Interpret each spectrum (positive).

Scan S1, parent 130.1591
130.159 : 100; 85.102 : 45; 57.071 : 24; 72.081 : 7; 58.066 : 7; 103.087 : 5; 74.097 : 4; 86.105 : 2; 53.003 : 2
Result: Composition C8H20N+; not identified further. Likely class: Organonitrogen compounds. Confidence 0.97. Retention time: 23.0 min.

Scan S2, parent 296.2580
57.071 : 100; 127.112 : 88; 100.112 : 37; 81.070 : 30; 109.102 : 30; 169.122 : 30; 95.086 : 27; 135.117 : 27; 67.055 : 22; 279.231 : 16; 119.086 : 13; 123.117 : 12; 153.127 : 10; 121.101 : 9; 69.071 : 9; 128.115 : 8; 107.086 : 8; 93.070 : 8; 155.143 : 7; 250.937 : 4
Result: Composition C18H34NO2+; not identified further. Confidence 0.99. Retention time: 22.9 min.

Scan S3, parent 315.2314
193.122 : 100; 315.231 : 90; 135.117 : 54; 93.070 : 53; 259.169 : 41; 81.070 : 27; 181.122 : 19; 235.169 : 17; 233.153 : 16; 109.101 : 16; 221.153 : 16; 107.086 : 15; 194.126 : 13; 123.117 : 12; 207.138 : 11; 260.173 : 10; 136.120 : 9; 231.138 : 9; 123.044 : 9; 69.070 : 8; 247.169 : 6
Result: Likely formula C21H30O2 ([M+H]+, ion C21H31O2+). Confidence 0.95. Retention time: 22.9 min.
Chance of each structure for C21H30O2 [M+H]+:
21% delta9-Tetrahydrocannabinol, CCCCCc1cc(O)c2c(c1)OC(C)(C)C1CCC(C)=CC21
19% Cannabidiol, C=C(C)C1CCC(C)=CC1c1c(O)cc(CCCCC)cc1O
4% Isotetrahydrocannabinol, C=C(C)C1CCC2(C)CC1c1c(O)cc(CCCCC)cc1O2
4% C=C(C)C1CCC=C(C)C1c1c(O)cc(CCCCC)cc1O
4% CC=CC1CCC(C)=CC1c1c(O)cc(CCCCC)cc1O
48% not listed

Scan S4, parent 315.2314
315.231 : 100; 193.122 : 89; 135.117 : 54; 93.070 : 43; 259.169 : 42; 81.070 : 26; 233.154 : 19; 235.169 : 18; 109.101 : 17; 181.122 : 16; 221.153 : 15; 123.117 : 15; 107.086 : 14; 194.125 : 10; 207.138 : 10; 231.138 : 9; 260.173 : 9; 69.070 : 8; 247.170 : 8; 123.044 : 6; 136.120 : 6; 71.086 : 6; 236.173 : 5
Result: Likely formula C21H30O2 ([M+H]+, ion C21H31O2+). Confidence 0.95. Retention time: 22.9 min.
Chance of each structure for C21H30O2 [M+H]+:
21% delta9-Tetrahydrocannabinol, CCCCCc1cc(O)c2c(c1)OC(C)(C)C1CCC(C)=CC21
19% Cannabidiol, C=C(C)C1CCC(C)=CC1c1c(O)cc(CCCCC)cc1O
4% Isotetrahydrocannabinol, C=C(C)C1CCC2(C)CC1c1c(O)cc(CCCCC)cc1O2
4% C=C(C)C1CCC=C(C)C1c1c(O)cc(CCCCC)cc1O
4% CC=CC1CCC(C)=CC1c1c(O)cc(CCCCC)cc1O
48% not listed

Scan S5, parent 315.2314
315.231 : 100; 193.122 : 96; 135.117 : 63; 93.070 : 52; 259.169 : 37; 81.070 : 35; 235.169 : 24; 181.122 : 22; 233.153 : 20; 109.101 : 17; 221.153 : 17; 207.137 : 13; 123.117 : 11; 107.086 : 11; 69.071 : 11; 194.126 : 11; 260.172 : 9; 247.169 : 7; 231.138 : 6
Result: Peaks explained: 193.122 C12H17O2+, 135.117 C10H15+, 93.070 C7H9+. Likely formula C21H30O2 ([M+H]+, ion C21H31O2+). Confidence 0.95. Retention time: 22.8 min.
Chance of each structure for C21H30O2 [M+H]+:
21% delta9-Tetrahydrocannabinol, CCCCCc1cc(O)c2c(c1)OC(C)(C)C1CCC(C)=CC21
19% Cannabidiol, C=C(C)C1CCC(C)=CC1c1c(O)cc(CCCCC)cc1O
4% Isotetrahydrocannabinol, C=C(C)C1CCC2(C)CC1c1c(O)cc(CCCCC)cc1O2
4% C=C(C)C1CCC=C(C)C1c1c(O)cc(CCCCC)cc1O
4% CC=CC1CCC(C)=CC1c1c(O)cc(CCCCC)cc1O
48% not listed

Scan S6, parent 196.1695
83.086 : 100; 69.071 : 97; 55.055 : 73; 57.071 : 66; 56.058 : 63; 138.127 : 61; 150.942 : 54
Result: Main product ions: 138.127 C9H16N+, 83.086 C6H11+, 69.071 C5H9+, 57.071 C4H9+, 55.055 C4H7+. Composition C12H22NO+; not identified further. Confidence 0.99. Retention time: 22.8 min.

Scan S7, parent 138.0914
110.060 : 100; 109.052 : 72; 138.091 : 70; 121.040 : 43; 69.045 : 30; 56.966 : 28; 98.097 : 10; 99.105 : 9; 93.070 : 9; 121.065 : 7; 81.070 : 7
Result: Fragment formulas: 110.060 C6H8NO+, 93.070 C7H9+. Likely formula C8H11NO ([M+H]+, ion C8H12NO+). Confidence 0.95. Retention time: 22.8 min.
Chance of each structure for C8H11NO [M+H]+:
15% 4-(ethylamino)phenol, CCNc1ccc(O)cc1
85% not listed

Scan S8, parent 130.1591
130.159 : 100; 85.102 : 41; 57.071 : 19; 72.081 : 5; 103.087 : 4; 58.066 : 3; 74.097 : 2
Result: Peaks explained: 85.102 C6H13+, 74.097 C4H12N+, 72.081 C4H10N+, 58.066 C3H8N+, 57.071 C4H9+. Composition C8H20N+; not identified further. Likely class: Organonitrogen compounds. Confidence 0.97. Retention time: 22.9 min.

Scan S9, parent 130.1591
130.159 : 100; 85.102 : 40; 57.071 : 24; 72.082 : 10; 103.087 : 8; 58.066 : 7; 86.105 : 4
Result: Composition C8H20N+; not identified further. Likely class: Organonitrogen compounds. Confidence 0.97. Retention time: 22.8 min.

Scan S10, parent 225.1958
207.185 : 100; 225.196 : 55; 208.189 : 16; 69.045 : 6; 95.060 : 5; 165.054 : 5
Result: Assigned ions: 207.185 C13H23N2+, 69.045 C3H5N2+. Likely formula C13H24N2O ([M+H]+, ion C13H25N2O+). Confidence 0.96. Retention time: 23.0 min.
Chance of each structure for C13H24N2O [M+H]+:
36% 1-(1H-imidazol-2-yl)decan-1-ol, CCCCCCCCCC(O)c1ncc[nH]1
12% 1-(1H-imidazol-2-yl)decan-2-ol, CCCCCCCCC(O)Cc1ncc[nH]1
4% CCCCCCCCCC(O)c1cnc[nH]1 (in silico)
48% not listed

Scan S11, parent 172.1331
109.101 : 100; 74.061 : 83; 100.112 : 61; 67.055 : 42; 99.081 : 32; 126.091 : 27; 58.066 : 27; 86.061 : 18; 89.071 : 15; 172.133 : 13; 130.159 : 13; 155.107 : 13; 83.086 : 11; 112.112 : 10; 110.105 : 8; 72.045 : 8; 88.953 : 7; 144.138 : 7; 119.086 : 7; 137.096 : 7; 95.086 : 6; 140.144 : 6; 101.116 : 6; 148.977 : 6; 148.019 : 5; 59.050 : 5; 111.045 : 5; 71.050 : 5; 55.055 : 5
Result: Composition C9H18NO2+; not identified further. Confidence 1.00. Retention time: 23.0 min.

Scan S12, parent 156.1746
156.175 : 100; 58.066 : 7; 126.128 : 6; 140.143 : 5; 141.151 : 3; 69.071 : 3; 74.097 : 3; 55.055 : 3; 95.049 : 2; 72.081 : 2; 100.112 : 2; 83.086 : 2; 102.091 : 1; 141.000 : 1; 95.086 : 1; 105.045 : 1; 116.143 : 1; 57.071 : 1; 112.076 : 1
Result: Composition C10H22N+; not identified further. Confidence 1.00. Retention time: 22.9 min.
Chance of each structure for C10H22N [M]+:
10% 1,1,4,4-tetramethylazepan-1-ium, CC1(C)CCC[N+](C)(C)CC1
4% 1,1,2,2,3,3-hexamethylpyrrolidin-1-ium, CC1(C)CC[N+](C)(C)C1(C)C
86% not listed

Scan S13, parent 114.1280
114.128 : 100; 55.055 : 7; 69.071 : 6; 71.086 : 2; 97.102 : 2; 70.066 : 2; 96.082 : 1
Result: Likely formula C7H15N ([M+H]+, ion C7H16N+). Confidence 0.99. Retention time: 22.9 min.
Chance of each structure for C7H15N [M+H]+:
10% Azocane, C1CCCNCCC1
4% 2,6-Dimethylpiperidine, CC1CCCC(C)N1
3% hept-6-en-1-amine, C=CCCCCCN
3% N-ethenyl-3-methylbutan-1-amine, C=CNCCC(C)C
80% not listed

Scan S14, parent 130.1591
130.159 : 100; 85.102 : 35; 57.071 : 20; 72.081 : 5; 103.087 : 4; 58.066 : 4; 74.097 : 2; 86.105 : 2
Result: Assigned ions: 85.102 C6H13+, 57.071 C4H9+. Composition C8H20N+; not identified further. Likely class: Organonitrogen compounds. Confidence 0.97. Retention time: 22.8 min.

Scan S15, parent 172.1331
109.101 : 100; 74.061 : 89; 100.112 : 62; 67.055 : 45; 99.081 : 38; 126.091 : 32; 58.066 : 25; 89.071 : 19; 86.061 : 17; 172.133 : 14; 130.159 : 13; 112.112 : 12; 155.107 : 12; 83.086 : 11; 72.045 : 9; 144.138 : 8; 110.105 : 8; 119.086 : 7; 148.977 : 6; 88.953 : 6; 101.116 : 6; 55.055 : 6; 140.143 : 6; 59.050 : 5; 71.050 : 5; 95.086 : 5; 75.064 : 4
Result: Composition C9H18NO2+; not identified further. Confidence 1.00. Retention time: 22.8 min.

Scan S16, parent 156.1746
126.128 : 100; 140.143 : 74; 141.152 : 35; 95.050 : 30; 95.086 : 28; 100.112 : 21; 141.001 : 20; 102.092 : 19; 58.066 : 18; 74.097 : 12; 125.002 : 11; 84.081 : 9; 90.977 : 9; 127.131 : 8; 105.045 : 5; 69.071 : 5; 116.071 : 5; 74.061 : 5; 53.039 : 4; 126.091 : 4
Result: Main product ions: 140.143 C9H18N+, 126.128 C8H16N+. Composition C10H22N+; not identified further. Confidence 0.98. Retention time: 22.9 min.

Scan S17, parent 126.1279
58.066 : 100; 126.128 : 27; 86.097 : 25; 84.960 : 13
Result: Composition C8H16N+; not identified further. May be an in-source fragment. Confidence 0.98. Retention time: 22.8 min.

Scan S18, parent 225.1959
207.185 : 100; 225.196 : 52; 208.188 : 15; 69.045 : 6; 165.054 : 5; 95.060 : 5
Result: Likely formula C13H24N2O ([M+H]+, ion C13H25N2O+). Confidence 0.96. Retention time: 22.8 min.
Chance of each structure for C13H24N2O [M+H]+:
36% 1-(1H-imidazol-2-yl)decan-1-ol, CCCCCCCCCC(O)c1ncc[nH]1
12% 1-(1H-imidazol-2-yl)decan-2-ol, CCCCCCCCC(O)Cc1ncc[nH]1
4% CCCCCCCCCC(O)c1cnc[nH]1 (in silico)
48% not listed

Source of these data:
Source given for the study: Water
Study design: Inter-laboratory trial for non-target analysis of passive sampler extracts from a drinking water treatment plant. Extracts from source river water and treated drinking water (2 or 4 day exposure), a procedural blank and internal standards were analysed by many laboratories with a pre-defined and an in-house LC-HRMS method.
Material: drinking water passive sampler extract
Method: in-house method, reversed-phase LC-HRMS
